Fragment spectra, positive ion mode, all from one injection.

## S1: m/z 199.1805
{199.180, 0.24} = precursor, {100.076, 0.29} = C5H10NO+ (loss of C6H13N), {83.086, 0.08} = C6H11+, {74.097, 1.00} = C4H12N+, {72.045, 0.06} = C3H6NO+
ID: C11H23N2O+; most likely C11H22N2O as [M+H]+. No structure assigned. Class: Organic carbonic acids and derivatives. Elutes at 868 s.
Chance of each structure for C11H22N2O [M+H]+: 3-cyclohexyl-1,1-diethylurea, CCN(CC)C(=O)NC1CCCCC1 0.20 | something else 0.80

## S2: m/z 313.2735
{313.274, 0.61} = precursor, {109.101, 0.20} = C8H13+, {95.086, 0.39} = C7H11+, {85.102, 0.42} = C6H13+, {83.086, 0.18} = C6H11+, {81.071, 0.25} = C6H9+, {71.086, 0.67} = C5H11+, {67.055, 0.15} = C5H7+, {57.071, 1.00} = C4H9+, {57.034, 0.32} = C3H5O+
ID: Composition C19H37O3+; not identified further. Class: Glycerolipids. Elutes at 868 s.

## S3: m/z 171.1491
{171.149, 0.87} = precursor, {89.071, 1.00} = C3H9N2O+ (loss of C6H10), {83.086, 0.24} = C6H11+ (loss of C3H8N2O), {72.045, 0.90} = C3H6NO+ (loss of C6H13N), {55.055, 0.09} = C4H7+
ID: C9H19N2O+; most likely C9H18N2O as [M+H]+. No structure assigned. Elutes at 872 s.
Chance of each structure for C9H18N2O [M+H]+: 3-Cyclohexyl-1,1-dimethylurea, CN(C)C(=O)NC1CCCCC1 0.28 | something else 0.72

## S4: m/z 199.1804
{199.180, 0.26} = precursor, {100.076, 0.30} = C5H10NO+ (loss of C6H13N), {83.086, 0.05} = C6H11+, {74.097, 1.00} = C4H12N+, {72.045, 0.05} = C3H6NO+
ID: C11H23N2O+; most likely C11H22N2O as [M+H]+. No structure assigned. Class: Organic carbonic acids and derivatives. Elutes at 875 s.
Chance of each structure for C11H22N2O [M+H]+: 3-cyclohexyl-1,1-diethylurea, CCN(CC)C(=O)NC1CCCCC1 0.20 | something else 0.80

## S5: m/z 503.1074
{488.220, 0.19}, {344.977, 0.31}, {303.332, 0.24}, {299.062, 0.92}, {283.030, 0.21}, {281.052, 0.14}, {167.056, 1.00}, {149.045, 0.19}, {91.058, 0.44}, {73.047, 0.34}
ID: No confident match or formula. Elutes at 876 s.

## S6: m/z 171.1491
{171.149, 0.83} = precursor, {89.071, 1.00} = C3H9N2O+ (loss of C6H10), {83.086, 0.22} = C6H11+ (loss of C3H8N2O), {72.045, 0.88} = C3H6NO+ (loss of C6H13N), {55.055, 0.08} = C4H7+
ID: C9H19N2O+; most likely C9H18N2O as [M+H]+. No structure assigned. Elutes at 878 s.
Chance of each structure for C9H18N2O [M+H]+: 3-Cyclohexyl-1,1-dimethylurea, CN(C)C(=O)NC1CCCCC1 0.28 | something else 0.72

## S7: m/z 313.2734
{313.274, 0.66} = precursor, {109.102, 0.21} = C8H13+, {95.086, 0.33} = C7H11+, {85.102, 0.48} = C6H13+, {83.086, 0.24} = C6H11+, {81.070, 0.25} = C6H9+, {71.086, 0.81} = C5H11+, {69.071, 0.14} = C5H9+, {57.071, 1.00} = C4H9+, {57.034, 0.30} = C3H5O+
ID: Composition C19H37O3+; not identified further. Class: Glycerolipids. Elutes at 881 s.

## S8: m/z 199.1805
{199.181, 0.28} = precursor, {100.076, 0.34} = C5H10NO+ (loss of C6H13N), {83.086, 0.07} = C6H11+, {74.097, 1.00} = C4H12N+, {72.045, 0.08} = C3H6NO+
ID: C11H23N2O+; most likely C11H22N2O as [M+H]+. No structure assigned. Class: Organic carbonic acids and derivatives. Elutes at 881 s.
Chance of each structure for C11H22N2O [M+H]+: 3-cyclohexyl-1,1-diethylurea, CCN(CC)C(=O)NC1CCCCC1 0.20 | something else 0.80

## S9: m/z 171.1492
{171.149, 0.93} = precursor, {89.071, 1.00} = C3H9N2O+ (loss of C6H10), {83.086, 0.25} = C6H11+ (loss of C3H8N2O), {72.045, 0.92} = C3H6NO+ (loss of C6H13N), {55.055, 0.10} = C4H7+
ID: C9H19N2O+; most likely C9H18N2O as [M+H]+. No structure assigned. Elutes at 884 s.
Chance of each structure for C9H18N2O [M+H]+: 3-Cyclohexyl-1,1-dimethylurea, CN(C)C(=O)NC1CCCCC1 0.28 | something else 0.72

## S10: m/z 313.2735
{313.274, 0.41} = precursor, {95.086, 0.36} = C7H11+, {85.102, 0.36} = C6H13+, {83.086, 0.21} = C6H11+, {81.070, 0.22} = C6H9+, {71.086, 0.70} = C5H11+, {69.070, 0.15} = C5H9+, {67.055, 0.16} = C5H7+, {57.071, 1.00} = C4H9+, {57.034, 0.35} = C3H5O+
ID: Composition C19H37O3+; not identified further. Class: Glycerolipids. Elutes at 887 s.

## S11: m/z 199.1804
{199.180, 0.22} = precursor, {100.076, 0.30} = C5H10NO+ (loss of C6H13N), {83.086, 0.07} = C6H11+, {74.097, 1.00} = C4H12N+, {72.045, 0.08} = C3H6NO+
ID: C11H23N2O+; most likely C11H22N2O as [M+H]+. No structure assigned. Class: Organic carbonic acids and derivatives. Elutes at 887 s.
Chance of each structure for C11H22N2O [M+H]+: 3-cyclohexyl-1,1-diethylurea, CCN(CC)C(=O)NC1CCCCC1 0.20 | something else 0.80

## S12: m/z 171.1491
{171.149, 0.85} = precursor, {89.071, 1.00} = C3H9N2O+ (loss of C6H10), {83.086, 0.26} = C6H11+ (loss of C3H8N2O), {72.045, 0.87} = C3H6NO+ (loss of C6H13N), {55.055, 0.10} = C4H7+
ID: C9H19N2O+; most likely C9H18N2O as [M+H]+. No structure assigned. Elutes at 889 s.
Chance of each structure for C9H18N2O [M+H]+: 3-Cyclohexyl-1,1-dimethylurea, CN(C)C(=O)NC1CCCCC1 0.28 | something else 0.72

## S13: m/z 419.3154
{303.339, 0.13}, {303.303, 0.07}, {149.023, 0.79} = C8H5O3+, {85.102, 0.53} = C6H13+, {71.086, 1.00} = C5H11+, {68.980, 0.05}, {65.939, 0.05}, {57.070, 0.50} = C4H9+
ID: Level 4: C26H42O4 | [M+H]+. Elutes at 891 s.

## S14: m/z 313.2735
{313.273, 0.60} = precursor, {109.102, 0.20} = C8H13+, {95.086, 0.40} = C7H11+, {85.102, 0.50} = C6H13+, {83.086, 0.24} = C6H11+, {81.071, 0.28} = C6H9+, {71.086, 0.92} = C5H11+, {69.070, 0.22} = C5H9+, {57.071, 1.00} = C4H9+, {57.034, 0.37} = C3H5O+
ID: Composition C19H37O3+; not identified further. Class: Glycerolipids. Elutes at 893 s.

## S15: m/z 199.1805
{199.181, 0.24} = precursor, {100.076, 0.31} = C5H10NO+ (loss of C6H13N), {83.086, 0.06} = C6H11+, {74.097, 1.00} = C4H12N+, {72.045, 0.05} = C3H6NO+
ID: C11H23N2O+; most likely C11H22N2O as [M+H]+. No structure assigned. Class: Organic carbonic acids and derivatives. Elutes at 894 s.
Chance of each structure for C11H22N2O [M+H]+: 3-cyclohexyl-1,1-diethylurea, CCN(CC)C(=O)NC1CCCCC1 0.20 | something else 0.80

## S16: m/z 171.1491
{171.149, 0.87} = precursor, {89.071, 1.00} = C3H9N2O+ (loss of C6H10), {83.086, 0.27} = C6H11+ (loss of C3H8N2O), {72.045, 0.86} = C3H6NO+ (loss of C6H13N), {55.055, 0.09} = C4H7+
ID: C9H19N2O+; most likely C9H18N2O as [M+H]+. No structure assigned. Elutes at 896 s.
Chance of each structure for C9H18N2O [M+H]+: 3-Cyclohexyl-1,1-dimethylurea, CN(C)C(=O)NC1CCCCC1 0.28 | something else 0.72

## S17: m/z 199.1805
{199.181, 0.23} = precursor, {100.076, 0.30} = C5H10NO+ (loss of C6H13N), {83.086, 0.06} = C6H11+, {74.097, 1.00} = C4H12N+, {72.045, 0.06} = C3H6NO+
ID: C11H23N2O+; most likely C11H22N2O as [M+H]+. No structure assigned. Class: Organic carbonic acids and derivatives. Elutes at 900 s.
Chance of each structure for C11H22N2O [M+H]+: 3-cyclohexyl-1,1-diethylurea, CCN(CC)C(=O)NC1CCCCC1 0.20 | something else 0.80

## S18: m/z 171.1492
{171.149, 0.85} = precursor, {89.071, 1.00} = C3H9N2O+ (loss of C6H10), {83.086, 0.24} = C6H11+ (loss of C3H8N2O), {72.045, 0.88} = C3H6NO+ (loss of C6H13N), {55.055, 0.09} = C4H7+
ID: C9H19N2O+; most likely C9H18N2O as [M+H]+. No structure assigned. Elutes at 902 s.
Chance of each structure for C9H18N2O [M+H]+: 3-Cyclohexyl-1,1-dimethylurea, CN(C)C(=O)NC1CCCCC1 0.28 | something else 0.72

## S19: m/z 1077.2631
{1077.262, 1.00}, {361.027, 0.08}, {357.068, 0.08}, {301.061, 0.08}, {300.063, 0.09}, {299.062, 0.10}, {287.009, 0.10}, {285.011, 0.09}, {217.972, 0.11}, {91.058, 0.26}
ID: Not annotated. Elutes at 902 s.

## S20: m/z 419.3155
{406.410, 0.06}, {389.324, 0.06}, {222.813, 0.13}, {149.023, 1.00} = C8H5O3+, {85.102, 0.47} = C6H13+, {71.086, 0.94} = C5H11+, {57.071, 0.49} = C4H9+
ID: Formula C26H42O4 ([M+H]+), rings plus double bonds: 6. No structure assigned. Elutes at 902 s.

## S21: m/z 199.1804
{199.181, 0.26} = precursor, {100.076, 0.28} = C5H10NO+ (loss of C6H13N), {83.086, 0.09} = C6H11+, {74.097, 1.00} = C4H12N+, {72.045, 0.07} = C3H6NO+
ID: C11H23N2O+; most likely C11H22N2O as [M+H]+. No structure assigned. Class: Organic carbonic acids and derivatives. Elutes at 906 s.
Chance of each structure for C11H22N2O [M+H]+: 3-cyclohexyl-1,1-diethylurea, CCN(CC)C(=O)NC1CCCCC1 0.20 | something else 0.80

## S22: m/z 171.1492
{171.149, 0.89} = precursor, {89.071, 1.00} = C3H9N2O+ (loss of C6H10), {83.086, 0.25} = C6H11+ (loss of C3H8N2O), {72.045, 0.86} = C3H6NO+ (loss of C6H13N), {55.055, 0.08} = C4H7+
ID: C9H19N2O+; most likely C9H18N2O as [M+H]+. No structure assigned. Elutes at 908 s.
Chance of each structure for C9H18N2O [M+H]+: 3-Cyclohexyl-1,1-dimethylurea, CN(C)C(=O)NC1CCCCC1 0.28 | something else 0.72

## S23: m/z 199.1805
{199.181, 0.25} = precursor, {100.076, 0.32} = C5H10NO+ (loss of C6H13N), {83.086, 0.08} = C6H11+, {74.097, 1.00} = C4H12N+, {72.045, 0.07} = C3H6NO+
ID: C11H23N2O+; most likely C11H22N2O as [M+H]+. No structure assigned. Class: Organic carbonic acids and derivatives. Elutes at 911 s.
Chance of each structure for C11H22N2O [M+H]+: 3-cyclohexyl-1,1-diethylurea, CCN(CC)C(=O)NC1CCCCC1 0.20 | something else 0.80

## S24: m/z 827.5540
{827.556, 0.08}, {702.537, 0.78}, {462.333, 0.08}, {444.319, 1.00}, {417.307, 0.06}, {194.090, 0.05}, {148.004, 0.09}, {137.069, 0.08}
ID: Unknown. Elutes at 913 s.

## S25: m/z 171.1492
{171.149, 0.85} = precursor, {89.071, 1.00} = C3H9N2O+ (loss of C6H10), {83.086, 0.23} = C6H11+ (loss of C3H8N2O), {72.045, 0.86} = C3H6NO+ (loss of C6H13N), {55.055, 0.10} = C4H7+
ID: C9H19N2O+; most likely C9H18N2O as [M+H]+. No structure assigned. Elutes at 914 s.
Chance of each structure for C9H18N2O [M+H]+: 3-Cyclohexyl-1,1-dimethylurea, CN(C)C(=O)NC1CCCCC1 0.28 | something else 0.72

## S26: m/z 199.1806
{199.181, 0.25} = precursor, {100.076, 0.29} = C5H10NO+ (loss of C6H13N), {83.086, 0.06} = C6H11+, {74.097, 1.00} = C4H12N+, {72.045, 0.06} = C3H6NO+
ID: C11H23N2O+; most likely C11H22N2O as [M+H]+. No structure assigned. Class: Organic carbonic acids and derivatives. Elutes at 917 s.
Chance of each structure for C11H22N2O [M+H]+: 3-cyclohexyl-1,1-diethylurea, CCN(CC)C(=O)NC1CCCCC1 0.20 | something else 0.80

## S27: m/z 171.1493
{171.149, 0.85} = precursor, {148.977, 0.06}, {116.972, 0.04}, {89.071, 1.00} = C3H9N2O+ (loss of C6H10), {83.086, 0.25} = C6H11+ (loss of C3H8N2O), {72.045, 0.80} = C3H6NO+ (loss of C6H13N), {55.055, 0.08} = C4H7+
ID: C9H19N2O+; most likely C9H18N2O as [M+H]+. No structure assigned. Elutes at 919 s.
Chance of each structure for C9H18N2O [M+H]+: 3-Cyclohexyl-1,1-dimethylurea, CN(C)C(=O)NC1CCCCC1 0.28 | something else 0.72

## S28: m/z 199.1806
{199.181, 0.25} = precursor, {100.076, 0.32} = C5H10NO+ (loss of C6H13N), {83.086, 0.08} = C6H11+, {74.097, 1.00} = C4H12N+, {72.045, 0.06} = C3H6NO+
ID: C11H23N2O+; most likely C11H22N2O as [M+H]+. No structure assigned. Class: Organic carbonic acids and derivatives. Elutes at 922 s.
Chance of each structure for C11H22N2O [M+H]+: 3-cyclohexyl-1,1-diethylurea, CCN(CC)C(=O)NC1CCCCC1 0.20 | something else 0.80

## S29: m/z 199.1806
{199.181, 0.24} = precursor, {100.076, 0.31} = C5H10NO+ (loss of C6H13N), {83.086, 0.07} = C6H11+, {74.097, 1.00} = C4H12N+, {72.045, 0.05} = C3H6NO+
ID: C11H23N2O+; most likely C11H22N2O as [M+H]+. No structure assigned. Class: Organic carbonic acids and derivatives. Elutes at 927 s.
Chance of each structure for C11H22N2O [M+H]+: 3-cyclohexyl-1,1-diethylurea, CCN(CC)C(=O)NC1CCCCC1 0.20 | something else 0.80

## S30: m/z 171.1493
{171.149, 0.91} = precursor, {148.977, 0.13}, {130.966, 0.04}, {89.071, 1.00} = C3H9N2O+ (loss of C6H10), {83.086, 0.25} = C6H11+ (loss of C3H8N2O), {72.045, 0.93} = C3H6NO+ (loss of C6H13N), {55.055, 0.11} = C4H7+
ID: C9H19N2O+; most likely C9H18N2O as [M+H]+. No structure assigned. Elutes at 930 s.
Chance of each structure for C9H18N2O [M+H]+: 3-Cyclohexyl-1,1-dimethylurea, CN(C)C(=O)NC1CCCCC1 0.28 | something else 0.72

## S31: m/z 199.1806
{199.181, 0.25} = precursor, {100.076, 0.29} = C5H10NO+ (loss of C6H13N), {83.086, 0.06} = C6H11+, {74.097, 1.00} = C4H12N+, {72.045, 0.06} = C3H6NO+
ID: C11H23N2O+; most likely C11H22N2O as [M+H]+. No structure assigned. Class: Organic carbonic acids and derivatives. Elutes at 933 s.
Chance of each structure for C11H22N2O [M+H]+: 3-cyclohexyl-1,1-diethylurea, CCN(CC)C(=O)NC1CCCCC1 0.20 | something else 0.80

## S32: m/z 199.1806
{199.181, 0.25} = precursor, {100.076, 0.28} = C5H10NO+ (loss of C6H13N), {83.086, 0.06} = C6H11+, {74.097, 1.00} = C4H12N+, {72.045, 0.06} = C3H6NO+
ID: C11H23N2O+; most likely C11H22N2O as [M+H]+. No structure assigned. Class: Organic carbonic acids and derivatives. Elutes at 938 s.
Chance of each structure for C11H22N2O [M+H]+: 3-cyclohexyl-1,1-diethylurea, CCN(CC)C(=O)NC1CCCCC1 0.20 | something else 0.80

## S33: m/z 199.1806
{199.181, 0.25} = precursor, {194.944, 0.07}, {100.076, 0.31} = C5H10NO+ (loss of C6H13N), {83.086, 0.09} = C6H11+, {74.097, 1.00} = C4H12N+, {72.045, 0.07} = C3H6NO+
ID: C11H23N2O+; most likely C11H22N2O as [M+H]+. No structure assigned. Class: Organic carbonic acids and derivatives. Elutes at 943 s.
Chance of each structure for C11H22N2O [M+H]+: 3-cyclohexyl-1,1-diethylurea, CCN(CC)C(=O)NC1CCCCC1 0.20 | something else 0.80

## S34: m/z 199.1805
{199.180, 0.27} = precursor, {194.944, 0.12}, {193.947, 0.05}, {100.076, 0.29} = C5H10NO+ (loss of C6H13N), {83.086, 0.06} = C6H11+, {74.097, 1.00} = C4H12N+, {72.045, 0.05} = C3H6NO+
ID: C11H23N2O+; most likely C11H22N2O as [M+H]+. No structure assigned. Class: Organic carbonic acids and derivatives. Elutes at 948 s.
Chance of each structure for C11H22N2O [M+H]+: 3-cyclohexyl-1,1-diethylurea, CCN(CC)C(=O)NC1CCCCC1 0.20 | something else 0.80

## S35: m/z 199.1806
{199.180, 0.27} = precursor, {194.944, 0.14}, {193.947, 0.05}, {155.014, 0.04}, {100.076, 0.36} = C5H10NO+ (loss of C6H13N), {83.086, 0.08} = C6H11+, {74.097, 1.00} = C4H12N+, {72.045, 0.07} = C3H6NO+
ID: C11H23N2O+; most likely C11H22N2O as [M+H]+. No structure assigned. Class: Organic carbonic acids and derivatives. Elutes at 954 s.
Chance of each structure for C11H22N2O [M+H]+: 3-cyclohexyl-1,1-diethylurea, CCN(CC)C(=O)NC1CCCCC1 0.20 | something else 0.80

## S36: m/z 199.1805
{199.180, 0.26} = precursor, {100.076, 0.31} = C5H10NO+ (loss of C6H13N), {83.086, 0.08} = C6H11+, {74.097, 1.00} = C4H12N+, {72.045, 0.07} = C3H6NO+, {69.070, 0.04} = C5H9+, {55.055, 0.05} = C4H7+
ID: C11H23N2O+; most likely C11H22N2O as [M+H]+. No structure assigned. Class: Organic carbonic acids and derivatives. Elutes at 960 s.
Chance of each structure for C11H22N2O [M+H]+: 3-cyclohexyl-1,1-diethylurea, CCN(CC)C(=O)NC1CCCCC1 0.20 | something else 0.80

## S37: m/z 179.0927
{179.093, 0.12} = precursor, {137.082, 1.00} = C6H9N4+ (loss of C2H2O), {120.056, 0.05} = C6H6N3+ (loss of C2H5NO), {95.061, 0.31} = C5H7N2+ (loss of C3H4N2O), {68.050, 0.06} = C4H6N+
ID: Composition C8H11N4O+; not identified further. Elutes at 960 s.

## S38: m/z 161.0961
{161.096, 0.84} = precursor, {133.101, 0.11} = C10H13+ (loss of CO), {133.065, 1.00} = C9H9O+ (loss of C2H4), {121.063, 0.06}, {120.056, 0.20}, {119.086, 0.13} = C9H11+ (loss of C2H2O), {105.070, 0.08} = C8H9+ (loss of C3H4O), {93.045, 0.11}, {91.055, 0.12} = C7H7+ (loss of C4H6O), {68.050, 0.09}
ID: Composition C11H13O+; not identified further. Elutes at 965 s.
Chance of each structure for C11H14O2 [M+H-H2O]+: 3-(4-ethylphenyl)propanoic Acid, CCc1ccc(CCC(=O)O)cc1 0.12 | Ethyl 3-phenylpropionate, CCOC(=O)CCc1ccccc1 0.06 | something else 0.82

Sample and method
Source: Desmonostoc sp. PCC 7906
Acquired on: Q Exactive HF
Method: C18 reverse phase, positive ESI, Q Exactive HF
Extract: solid-phase extraction of supernatant
Material: culture supernatant (SPE)
Project: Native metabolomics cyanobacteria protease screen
